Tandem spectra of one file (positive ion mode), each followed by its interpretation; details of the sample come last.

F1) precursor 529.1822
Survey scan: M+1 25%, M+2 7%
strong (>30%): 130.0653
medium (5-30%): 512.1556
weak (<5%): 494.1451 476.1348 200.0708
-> Best ion formula, uncertain: C26H29N2O10+. Confidence 0.65. Observed at 1.3 min. Energy setting: 30.
Fragment ions: 130.0653 C9H8N+ | 494.1451 C26H24NO9+ | 512.1556 C26H26NO10+

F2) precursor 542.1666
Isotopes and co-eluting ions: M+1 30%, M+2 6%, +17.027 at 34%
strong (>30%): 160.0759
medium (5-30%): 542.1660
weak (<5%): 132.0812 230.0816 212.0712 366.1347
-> Formula C27H27NO11 ([M+H]+), rings plus double bonds: 15. No structure assigned. Observed at 1.3 min. Energy setting: 30.
Fragment ions: 160.0759 C10H10NO+ | 542.1660 precursor

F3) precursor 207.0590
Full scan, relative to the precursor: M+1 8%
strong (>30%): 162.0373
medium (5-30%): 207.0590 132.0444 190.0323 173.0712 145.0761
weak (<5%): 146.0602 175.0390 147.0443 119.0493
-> Likely formula C10H10N2OS ([M+H]+, ion C10H11N2OS+). Confidence 0.93. Observed at 1.3 min. Energy setting: 30.
Fragment ions: 132.0444 C8H6NO+ | 145.0761 C9H9N2+ | 162.0373 C9H8NS+ | 173.0712 C10H9N2O+ | 190.0323 C10H8NOS+ | 207.0590 precursor

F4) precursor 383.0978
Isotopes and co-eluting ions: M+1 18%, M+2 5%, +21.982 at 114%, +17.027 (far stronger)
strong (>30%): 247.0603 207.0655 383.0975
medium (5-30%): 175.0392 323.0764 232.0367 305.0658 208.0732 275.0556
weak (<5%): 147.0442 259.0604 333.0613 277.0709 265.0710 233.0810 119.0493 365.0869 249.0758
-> Composition C17H19O10+; not identified further. Confidence 0.97. Observed at 1.3 min. Energy setting: 30.
Fragment ions: 147.0442 C9H7O2+ | 175.0392 C10H7O3+ | 207.0655 C11H11O4+ | 247.0603 C13H11O5+ | 259.0604 C14H11O5+ | 275.0556 C14H11O6+ | 305.0658 C15H13O7+ | 323.0764 C15H15O8+ | 383.0975 precursor

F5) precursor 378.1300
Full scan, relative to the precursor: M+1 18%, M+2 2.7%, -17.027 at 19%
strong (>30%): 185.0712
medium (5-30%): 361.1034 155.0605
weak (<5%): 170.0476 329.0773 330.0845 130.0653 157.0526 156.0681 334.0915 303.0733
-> Composition C17H20N3O7+; not identified further. Confidence 0.99. Observed at 1.3 min. Energy setting: 30.
Fragment ions: 155.0605 C10H7N2+ | 185.0712 C11H9N2O+ | 361.1034 C17H17N2O7+

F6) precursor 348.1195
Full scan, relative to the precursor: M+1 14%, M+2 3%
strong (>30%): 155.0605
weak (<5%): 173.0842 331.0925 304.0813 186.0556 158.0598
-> Best ion formula, uncertain: C16H18N3O6+. Confidence 0.68. Observed at 1.4 min. Energy setting: 30.
Fragment ions: 155.0605 C10H7N2+ | 331.0925 C16H15N2O6+

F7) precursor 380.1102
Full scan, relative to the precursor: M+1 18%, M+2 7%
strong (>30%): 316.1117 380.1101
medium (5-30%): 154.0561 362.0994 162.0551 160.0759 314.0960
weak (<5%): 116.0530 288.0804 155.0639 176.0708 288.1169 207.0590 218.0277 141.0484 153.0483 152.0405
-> Likely formula C17H21N3O3S2 ([M+H]+, ion C17H22N3O3S2+). Confidence 0.83. Observed at 1.4 min. Energy setting: 30.
Fragment ions: 116.0530 C5H10NS+ | 154.0561 C7H10N2S+• | 160.0759 C10H10NO+ | 162.0551 C9H8NO2+ | 288.0804 C14H14N3O2S+ | 314.0960 C16H16N3O2S+ | 316.1117 C16H18N3O2S+ | 362.0994 C17H20N3O2S2+ | 380.1101 precursor

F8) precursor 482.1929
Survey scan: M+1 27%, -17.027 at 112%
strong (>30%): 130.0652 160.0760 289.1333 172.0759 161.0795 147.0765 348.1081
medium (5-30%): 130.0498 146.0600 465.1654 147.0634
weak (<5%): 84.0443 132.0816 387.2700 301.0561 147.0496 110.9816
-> Likely formula C25H24N2O7 ([M+NH4]+, ion C25H28N3O7+). Confidence 0.96. Observed at 1.4 min. Energy setting: 30.
Fragment ions: 84.0443 C4H6NO+ | 130.0498 C5H8NO3+ | 130.0652 C9H8N+ | 146.0600 C9H8NO+ | 147.0765 C5H11N2O3+ | 160.0760 C10H10NO+ | 172.0759 C11H10NO+ | 289.1333 C19H17N2O+ | 348.1081 C17H18NO7+ | 465.1654 C25H25N2O7+

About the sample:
Species: Arabidopsis thaliana
MS platform: Thermo Q Exactive HF hybrid Orbitrap
Material: plant tissue
Method: HILIC amide, positive mode
Title: Arabidopsis Nit1 knockout metabolomics
